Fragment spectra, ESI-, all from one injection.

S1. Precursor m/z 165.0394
>40%	75.007 [C2H3O3- (C3H6O3 lost)]	165.040 [precursor]
10-40%	121.028	129.018 [C5H5O4- (2 H2O lost)]	147.029 [C5H7O5- (H2O lost)]	147.044
<10%	59.012 [C2H3O2-]	66.033	72.008	85.028 [C4H5O2- (CH4O4 lost)]	87.007 [C3H3O3- (C2H6O3 lost)]	89.023 [C3H5O3- (C2H4O3 lost)]	96.968	120.044	121.064	122.060	136.931	148.048
Call: Composition C5H9O6-; not identified further. Likely class: Organooxygen compounds. (p = 1.00). RT = 7.5 min Collision energy 30.

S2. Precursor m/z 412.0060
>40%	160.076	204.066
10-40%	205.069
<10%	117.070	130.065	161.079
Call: Unassigned. RT = 7.5 min Collision energy 30.

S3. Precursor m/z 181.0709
>40%	89.023 [C3H5O3- (C3H8O3 lost)]	181.071 [precursor]
10-40%	59.012 [C2H3O2-]	71.012 [C3H3O2-]	73.028 [C3H5O2-]	101.023 [C4H5O3- (C2H8O3 lost)]	119.034 [C4H7O4- (C2H6O2 lost)]	166.026
<10%	85.028 [C4H5O2- (C2H8O4 lost)]	94.028	110.023	113.023 [C5H5O3- (CH8O3 lost)]	115.038 [C5H7O3- (CH6O3 lost)]	131.033 [C5H7O4- (CH6O2 lost)]	138.018	138.055	149.044 [C5H9O5- (CH4O lost)]	163.060 [C6H11O5- (H2O lost)]
Call: Level 3: C6H14O6 | [M-H]- | Mannitol or isomer | OCC(O)C(O)C(O)C(O)CO. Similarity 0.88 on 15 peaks. RT = 7.5 min Collision energy 30.

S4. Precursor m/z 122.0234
>40%	94.028 [C5H4NO- (CO lost)]	122.023 [precursor]
<10%	61.987	66.033	95.012 [C5H3O2- (HCN lost)]	95.032
Call: C6H4NO2-; most likely C6H5NO2 as [M-H]-. No structure assigned. (p = 0.89). RT = 7.5 min Collision energy 30.

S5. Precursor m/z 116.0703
>40%	73.028 [C3H5O2- (C2H5N lost)]	116.070 [precursor]
10-40%	72.044 [C3H6NO- (C2H4O lost)]	98.023	99.924
<10%	59.012 [C2H3O2- (C3H7N lost)]	71.012 [C3H3O2- (C2H7N lost)]	71.049 [C4H7O- (CH3NO lost)]	74.023 [C2H4NO2- (C3H6 lost)]	88.039 [C3H6NO2- (C2H4 lost)]	99.007
Call: C5H10NO2-; most likely C5H11NO2 as [M-H]-. No structure assigned. Likely class: Carboxylic acids and derivatives. (p = 0.97). RT = 7.6 min Collision energy 30.
Candidates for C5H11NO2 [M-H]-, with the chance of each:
10% VALINE, CC(C)C(N)C(=O)O
90% none of these

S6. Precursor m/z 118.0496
>40%	59.012 [C2H3O2- (C2H5NO lost)]	72.008 [C2H2NO2- (C2H6O lost)]	73.028 [C3H5O2- (CH3NO lost)]	74.023 [C2H4NO2- (C2H4O lost)]	118.049 [precursor]
10-40%	71.012 [C3H3O2- (CH5NO lost)]	99.924	100.924
<10%	66.008	99.007
Call: C4H8NO3-; most likely C4H9NO3 as [M-H]-. No structure assigned. (p = 0.91). RT = 7.6 min Collision energy 30.
Candidates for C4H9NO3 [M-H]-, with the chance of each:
45% threonine, CC(O)C(N)C(=O)O
15% O-methylserine, COCC(N)C(=O)O
3% 1-nitrosobutane-2,3-diol, CC(O)C(O)CN=O
37% none of these

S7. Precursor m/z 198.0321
>40%	181.006 [C9H6ClO2- (NH3 lost)]
10-40%	61.987	72.008 [C2H2NO2-]	125.015 [C7H6Cl- (C2H3NO2 lost)]	155.107	198.033
<10%	59.012 [C2H3O2-]	130.991	137.016	151.059	162.055 [C9H8NO2- (HCl lost)]	170.958
Call: Composition C9H9ClNO2-; not identified further. (p = 1.00). RT = 7.6 min Collision energy 30.

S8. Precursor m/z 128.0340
>40%	128.034 [precursor]
<10%	82.028 [C4H4NO- (CH2O2 lost)]	84.044 [C4H6NO- (CO2 lost)]	85.028 [C4H5O2- (HNCO lost)]	101.023 [C4H5O3- (HCN lost)]
Call: Composition C5H6NO3-; not identified further. (p = 0.92). RT = 7.8 min Collision energy 30.

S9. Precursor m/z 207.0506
>40%	73.028 [C3H5O2-]	161.045 [C6H9O5- (CH2O2 lost)]
10-40%	164.071
<10%	59.012 [C2H3O2-]	63.905	109.109	126.944	190.786
Call: Composition C7H11O7-; not identified further. (p = 1.00). RT = 7.8 min Collision energy 30.

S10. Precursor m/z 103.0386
>40%	59.012 [C2H3O2- (C2H4O lost)]
10-40%	103.039 [precursor]
<10%	57.033 [C3H5O- (CH2O2 lost)]
Call: Composition C4H7O3-; not identified further. (p = 1.00). RT = 7.9 min Collision energy 30.

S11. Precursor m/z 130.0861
>40%	130.086 [precursor]
10-40%	88.039 [C3H6NO2- (C3H6 lost)]
<10%	57.033 [C3H5O- (C3H7NO lost)]	58.028 [C2H4NO- (C4H8O lost)]	59.012 [C2H3O2- (C4H9N lost)]	61.987	71.012 [C3H3O2- (C3H9N lost)]	73.028 [C3H5O2- (C3H7N lost)]	74.023	75.007	85.028 [C4H5O2- (C2H7N lost)]	85.064 [C5H9O- (CH3NO lost)]	86.060 [C4H8NO- (C2H4O lost)]	87.044 [C4H7O2- (C2H5N lost)]	101.023	102.987	112.039	113.023
Call: Composition C6H12NO2-; not identified further. Likely class: Carboxylic acids and derivatives. (p = 1.00). RT = 7.9 min Collision energy 30.

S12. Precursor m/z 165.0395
>40%	75.007 [C2H3O3- (C3H6O3 lost)]	165.040 [precursor]
10-40%	121.028	129.018 [C5H5O4- (2 H2O lost)]	147.029 [C5H7O5- (H2O lost)]	147.044
<10%	59.012 [C2H3O2-]	72.008	72.991	89.023 [C3H5O3- (C2H4O3 lost)]	96.968	119.049	120.044	121.065	122.060	136.931	148.048
Call: Composition C5H9O6-; not identified further. Likely class: Organooxygen compounds. (p = 1.00). RT = 7.9 min Collision energy 30.

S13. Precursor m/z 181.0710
>40%	89.023 [C3H5O3- (C3H8O3 lost)]	181.071 [precursor]
10-40%	59.012 [C2H3O2-]	71.012 [C3H3O2-]	73.028 [C3H5O2-]	101.023 [C4H5O3- (C2H8O3 lost)]	119.034 [C4H7O4- (C2H6O2 lost)]	166.026
<10%	85.028 [C4H5O2- (C2H8O4 lost)]	97.028 [C5H5O2- (CH8O4 lost)]	112.984	113.023 [C5H5O3- (CH8O3 lost)]	115.039 [C5H7O3- (CH6O3 lost)]	131.034 [C5H7O4- (CH6O2 lost)]	138.018	138.055	163.060 [C6H11O5- (H2O lost)]
Call: C6H14O6, [M-H]-: Mannitol or an isomer (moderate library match). OCC(O)C(O)C(O)C(O)CO Stereochemistry is not determined. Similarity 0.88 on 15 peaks. RT = 7.9 min Collision energy 30.

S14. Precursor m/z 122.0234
>40%	94.029 [C5H4NO- (CO lost)]	122.024 [precursor]
<10%	61.987	95.012 [C5H3O2- (HCN lost)]
Call: C6H4NO2-; most likely C6H5NO2 as [M-H]-. No structure assigned. (p = 0.89). RT = 7.9 min Collision energy 30.

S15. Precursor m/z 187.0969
>40%	107.049 [C7H7O- (C2H8O3 lost)]
10-40%	79.956	80.964	125.096 [C8H13O- (CH2O3 lost)]	187.097 [precursor]
<10%	59.012 [C2H3O2-]	99.924	108.052
Call: C9H15O4-; most likely C9H16O4 as [M-H]-. No structure assigned. (p = 0.95). RT = 7.9 min Collision energy 30.
Candidates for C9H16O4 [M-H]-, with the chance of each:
9% 3,4-dimethylheptanedioic acid, CC(CCC(=O)O)C(C)CC(=O)O
5% Azelaic acid, O=C(O)CCCCCCCC(=O)O
86% none of these

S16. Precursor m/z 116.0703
>40%	73.028 [C3H5O2- (C2H5N lost)]	116.070 [precursor]
10-40%	98.023	99.924
<10%	59.012 [C2H3O2- (C3H7N lost)]	71.012 [C3H3O2- (C2H7N lost)]	71.049 [C4H7O- (CH3NO lost)]	72.044 [C3H6NO- (C2H4O lost)]	74.023 [C2H4NO2- (C3H6 lost)]	88.039 [C3H6NO2- (C2H4 lost)]	99.007
Call: C5H10NO2-; most likely C5H11NO2 as [M-H]-. No structure assigned. (p = 0.98). RT = 7.9 min Collision energy 30.
Candidates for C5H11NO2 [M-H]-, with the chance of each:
10% VALINE, CC(C)C(N)C(=O)O
90% none of these

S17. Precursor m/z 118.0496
>40%	72.008 [C2H2NO2- (C2H6O lost)]	73.028 [C3H5O2- (CH3NO lost)]	74.023 [C2H4NO2- (C2H4O lost)]	118.050 [precursor]
10-40%	59.012 [C2H3O2- (C2H5NO lost)]	99.007	99.924	100.924
<10%	66.008
Call: C4H8NO3-; most likely C4H9NO3 as [M-H]-. No structure assigned. (p = 0.91). RT = 7.9 min Collision energy 30.
Candidates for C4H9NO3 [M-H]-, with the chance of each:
45% threonine, CC(O)C(N)C(=O)O
15% O-methylserine, COCC(N)C(=O)O
3% 1-nitrosobutane-2,3-diol, CC(O)C(O)CN=O
37% none of these

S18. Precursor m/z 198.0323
>40%	74.023 [C2H4NO2-]
10-40%	72.007 [C2H2NO2-]	181.005 [C9H6ClO2- (NH3 lost)]
<10%	125.015 [C7H6Cl- (C2H3NO2 lost)]	151.060	198.031 [precursor]
Call: Composition C9H9ClNO2-; not identified further. Likely class: Carboxylic acids and derivatives. (p = 1.00). RT = 8.0 min Collision energy 30.

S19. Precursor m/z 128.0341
>40%	128.034 [precursor]
<10%	82.028 [C4H4NO- (CH2O2 lost)]	84.044 [C4H6NO- (CO2 lost)]	85.028 [C4H5O2- (HNCO lost)]	101.023 [C4H5O3- (HCN lost)]
Call: Composition C5H6NO3-; not identified further. (p = 0.92). RT = 8.2 min Collision energy 30.

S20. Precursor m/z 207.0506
>40%	73.028 [C3H5O2-]	161.044 [C6H9O5- (CH2O2 lost)]
10-40%	59.012 [C2H3O2-]	163.075	164.071
<10%	89.023 [C3H5O3-]	101.022	171.839
Call: Composition C7H11O7-; not identified further. (p = 1.00). RT = 8.2 min Collision energy 30.

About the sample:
Organism: Mus musculus
Instrument: Thermo Q Exactive Orbitrap
Sample: method: negative mode; treatment: unilateral ischemia-reperfusion (UIR); strain: C57BL/6; time: day 21 after surgery; material: kidney
Project: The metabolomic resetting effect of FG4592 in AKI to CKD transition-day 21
